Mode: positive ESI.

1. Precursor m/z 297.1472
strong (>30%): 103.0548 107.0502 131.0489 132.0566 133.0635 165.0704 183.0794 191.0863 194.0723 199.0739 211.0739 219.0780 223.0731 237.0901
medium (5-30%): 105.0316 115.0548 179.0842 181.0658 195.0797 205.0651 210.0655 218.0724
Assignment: Ion formula C19H21O3+; adduct and structure open. It comes off at 247 s.
Annotated peaks: 237.0901 C16H13O2+ (C3H8O lost); 218.0724 C16H10O+•; 211.0739 C14H11O2+ (C5H10O lost); 199.0739 C13H11O2+ (C6H10O lost); 195.0797 C14H11O+; 194.0723 C14H10O+•; 183.0794 C13H11O+; 179.0842 C14H11+; 133.0635 C9H9O+; 132.0566 C9H8O+•; 131.0489 C9H7O+; 115.0548 C9H7+; 103.0548 C8H7+

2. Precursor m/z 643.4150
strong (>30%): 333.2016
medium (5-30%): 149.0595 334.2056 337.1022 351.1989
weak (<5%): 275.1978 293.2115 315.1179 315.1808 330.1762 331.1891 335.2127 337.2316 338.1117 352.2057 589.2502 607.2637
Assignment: Ion formula C36H60NaO8+; adduct and structure open. It comes off at 346 s.
Annotated peaks: 351.1989 C16H31O8+; 333.2016 C18H30NaO4+; 293.2115 C18H29O3+; 149.0595 C9H9O2+

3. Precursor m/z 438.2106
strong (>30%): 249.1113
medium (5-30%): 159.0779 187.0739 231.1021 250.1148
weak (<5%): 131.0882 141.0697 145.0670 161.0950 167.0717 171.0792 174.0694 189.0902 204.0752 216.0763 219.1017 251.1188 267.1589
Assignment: Lyoniresinol, COc1cc(C2c3c(cc(OC)c(O)c3OC)CC(CO)C2CO)cc(OC)c1O or a close isomer (C22H28O8, [M+NH4]+). Class: Aryltetralin lignans. It comes off at 215 s.
Annotated peaks: 249.1113 C14H17O4+; 231.1021 C14H15O3+; 219.1017 C13H15O3+; 189.0902 C12H13O2+; 187.0739 C12H11O2+
Chance of each structure for C22H28O8 [M+NH4]+: 0.47 Lyoniresinol, COc1cc(C2c3c(cc(OC)c(O)c3OC)CC(CO)C2CO)cc(OC)c1O; 0.05 COc1cc(C2c3c(cc(OC)c(OC)c3O)CC(CO)C2CO)cc(OC)c1O; 0.48 something else

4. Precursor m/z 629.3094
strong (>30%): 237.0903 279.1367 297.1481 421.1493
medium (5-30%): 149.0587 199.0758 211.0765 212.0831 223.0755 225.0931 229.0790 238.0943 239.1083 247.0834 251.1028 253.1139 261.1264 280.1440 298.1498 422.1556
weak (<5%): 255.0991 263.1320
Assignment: Ion formula C38H45O8+; adduct and structure open. It comes off at 244 s.
Annotated peaks: 297.1481 C19H21O3+; 280.1440 C19H20O2+•; 279.1367 C19H19O2+; 261.1264 C19H17O+; 237.0903 C16H13O2+; 223.0755 C15H11O2+; 199.0758 C13H11O2+; 149.0587 C9H9O2+

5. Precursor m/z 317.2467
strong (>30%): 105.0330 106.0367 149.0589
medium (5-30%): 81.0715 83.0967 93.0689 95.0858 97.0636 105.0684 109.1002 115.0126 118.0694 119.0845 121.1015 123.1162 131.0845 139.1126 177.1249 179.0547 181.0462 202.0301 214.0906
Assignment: Ion formula C21H33O2+; adduct and structure open. It comes off at 368 s.
Annotated peaks: 149.0589 C9H9O2+; 131.0845 C10H11+; 123.1162 C9H15+; 121.1015 C9H13+; 119.0845 C9H11+; 109.1002 C8H13+; 105.0330 C7H5O+; 97.0636 C6H9O+; 95.0858 C7H11+; 93.0689 C7H9+
Chance of each structure for C21H32O2 [M+H]+: 0.16 Calusterone, CC1CC2=CC(=O)CCC2(C)C2CCC3(C)C(CCC3(C)O)C12; 0.12 20-hydroxypregn-4-en-3-one, CC(O)C1CCC2C3CCC4=CC(=O)CCC4(C)C3CCC12C; 0.09 17alpha,2alpha-Dimethyl-17beta-hydroxy-4-androsten-3-one, CC1CC2(C)C(=CC1=O)CCC1C2CCC2(C)C1CCC2(C)O; 0.63 something else

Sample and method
Source: Homo sapiens
Instrument: maXis
Study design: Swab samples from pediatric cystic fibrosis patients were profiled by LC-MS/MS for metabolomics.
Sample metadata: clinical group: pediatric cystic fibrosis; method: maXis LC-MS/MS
Project: Pediatric CF samples
Accession: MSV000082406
